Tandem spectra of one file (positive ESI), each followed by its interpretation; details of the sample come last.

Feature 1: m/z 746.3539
strong (>30%): 746.355 [C35H52N7O9S+ precursor] 244.164 [C11H22N3O3+] 217.133 [C13H17N2O+] 682.357 683.354
medium (5-30%): 259.074 488.280 226.152 [C6H20N5O4+] 328.136 622.033 218.139 292.129 475.205 705.966 245.129 [C14H17N2O2+] 684.370 [C34H50N7O8+ (loss of CH2OS)] 245.165 623.032
Interpretation: Likely formula C35H51N7O9S ([M+H]+, ion C35H52N7O9S+). Class: Polypeptides. RT = 2.8 min.
Possible structures for C35H51N7O9S [M+H]+ (probability): CS(=O)CCC(NC(=O)C1CCC(=O)N1)C(=O)N1CCCC1C(=O)NC(Cc1ccccc1)C(=O)N1CCCC1C(=O)NC(CCCCN)C(=O)O (in silico), p=0.20 | something else, p=0.80

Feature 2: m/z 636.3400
strong (>30%): 233.129 [C13H17N2O2+] 261.123 [C14H17N2O3+] 233.162
medium (5-30%): 261.158 120.079 279.132 376.185 [C19H26N3O5+] 234.133 262.128 211.140 [C6H19N4O4+] 358.213 377.185 [C23H25N2O3+] 262.158 229.099 116.066 408.726 254.092 [C14H12N3O2+] 234.161
Interpretation: Likely formula C34H45N5O7 ([M+H]+, ion C34H46N5O7+). RT = 3.5 min.
Possible structures for C34H45N5O7 [M+H]+ (probability): CCC(C)C(NC(=O)C(N)Cc1ccccc1)C(=O)N1CCCC1C(=O)NC(Cc1ccc(O)cc1)C(=O)N1CCCC1C(=O)O (in silico), p=0.07 | CC(C)CC(NC(=O)C(N)Cc1ccccc1)C(=O)N1CCCC1C(=O)NC(Cc1ccc(O)cc1)C(=O)N1CCCC1C(=O)O (in silico), p=0.05 | something else, p=0.88

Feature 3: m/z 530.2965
strong (>30%): 229.154 [C11H21N2O3+] 155.081 [C7H11N2O2+]
medium (5-30%): 127.087 [C6H11N2O+] 230.156 284.138 [C16H18N3O2+] 376.222 [C20H30N3O4+]
weak (<5%): 302.154 183.148 [C10H19N2O+] 274.152 285.140 217.133 128.092 120.079 371.204 530.302 [C27H40N5O6+ precursor]
Interpretation: Likely formula C27H39N5O6 ([M+H]+, ion C27H40N5O6+). Class: Polypeptides. RT = 3.5 min.
Possible structures for C27H39N5O6 [M+H]+ (probability): CCC(C)C(NC(=O)C1CCCN1C(=O)C(Cc1ccccc1)NC(=O)C1CCCN1C(=O)CN)C(=O)O, p=0.49 | CC(C)CC(NC(=O)C1CCCN1C(=O)C(Cc1ccccc1)NC(=O)C1CCCN1C(=O)CN)C(=O)O, p=0.21 | something else, p=0.30

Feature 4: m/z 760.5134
strong (>30%): 184.071 575.506 [C37H67O4+]
medium (5-30%): 576.522 185.075 576.491 199.149 213.154 233.120 [C17H15N+•] 145.098 643.985 356.072 351.268 493.262 425.272 517.297 305.259 149.092 272.171
Interpretation: Level 3: PS 34:2 | C40H74NO10P | [M+H]+. RT = 7.3 min

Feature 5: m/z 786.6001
strong (>30%): 184.073 [C5H15NO4P+]
medium (5-30%): 185.075 346.131 [C19H23O4P+•] 319.183 784.480 315.191 [C13H32O6P+] 554.967 251.124 179.151 147.045 [C9H7O2+] 204.191 618.369 183.108 401.190 213.984 452.073 201.126 [C14H17O+] 383.228
Interpretation: phosphatidylcholine; PC 36:2; C44H84NO8P; [M+H]+. Sum composition; the individual chains are not resolved. RT = 7.4 min

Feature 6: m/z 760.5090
strong (>30%): 184.072 575.504 [C37H67O4+] 576.509 [C33H71NO4P+]
medium (5-30%): 313.269 125.094 577.519 [C37H69O4+] 149.095 351.271 [C18H39O6+] 758.542 185.079 217.131 149.134 186.100 352.275 123.043 [C7H7O2+] 314.281 758.480 576.561
Interpretation: Level 3: PS 34:2 | C40H74NO10P | [M+H]+. RT = 7.7 min

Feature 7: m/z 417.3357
strong (>30%): 153.054 [C8H9O3+]
medium (5-30%): 151.073 137.058 191.107 [C12H15O2+] 179.073 111.080 [C7H11O+] 175.068 194.088 147.080 [C10H11O+] 219.148 153.090 [C9H13O2+] 207.098 172.115 177.092 [C11H13O2+] 111.047 175.125 203.100 147.049
Interpretation: The ion is C27H45O3+. RT = 9.0 min

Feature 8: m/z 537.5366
strong (>30%): 282.280 [C18H36NO+]
medium (5-30%): 283.282 299.306 [C18H39N2O+] 281.297 300.314
weak (<5%): 537.533 [C34H69N2O2+ precursor] 284.291
Interpretation: Likely formula C34H68N2O2 ([M+H]+, ion C34H69N2O2+). Class: Fatty Acyls. RT = 10.4 min.
Possible structures for C34H68N2O2 [M+H]+ (probability): N-[2-(hexadecanoylamino)ethyl]hexadecanamide, CCCCCCCCCCCCCCCC(=O)NCCNC(=O)CCCCCCCCCCCCCCC, p=0.61 | something else, p=0.39

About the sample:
Mass spectrometer: maXis
Run type: blank
Method: maXis Q-TOF, C18, positive ESI
Project: 3DAtta texana fungus garden
Keywords: Atta texana, Fungus-growing Atta texana
Accession: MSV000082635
